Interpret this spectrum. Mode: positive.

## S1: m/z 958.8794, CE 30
s, over 33%: 607.5656 [C39H75O4+]	657.5811 [C43H77O4+]
m, 8 to 33%: 71.0856 [C5H11+]	81.0699 [C6H9+]	83.0855 [C6H11+]	85.1012 [C6H13+]	95.0855 [C7H11+]	109.1011 [C8H13+]	317.2834 [C22H37O+]	685.6129 [C45H81O4+]
ID: Level 3: TG 58:3 | C61H112O6 | [M+NH4]+. Observed at 695 s.

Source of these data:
Organism: Homo sapiens
MS platform: Thermo Q Exactive HF hybrid Orbitrap
Study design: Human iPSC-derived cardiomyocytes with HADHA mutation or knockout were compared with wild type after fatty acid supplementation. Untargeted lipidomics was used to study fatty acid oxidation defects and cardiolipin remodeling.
Treatment: fatty acid supplementation
Genotype: HADHA mutant
Time: 12 days
Mass range: lowmz
Material: iPSC-derived cardiomyocytes
Method: reversed phase C18, positive mode
Study: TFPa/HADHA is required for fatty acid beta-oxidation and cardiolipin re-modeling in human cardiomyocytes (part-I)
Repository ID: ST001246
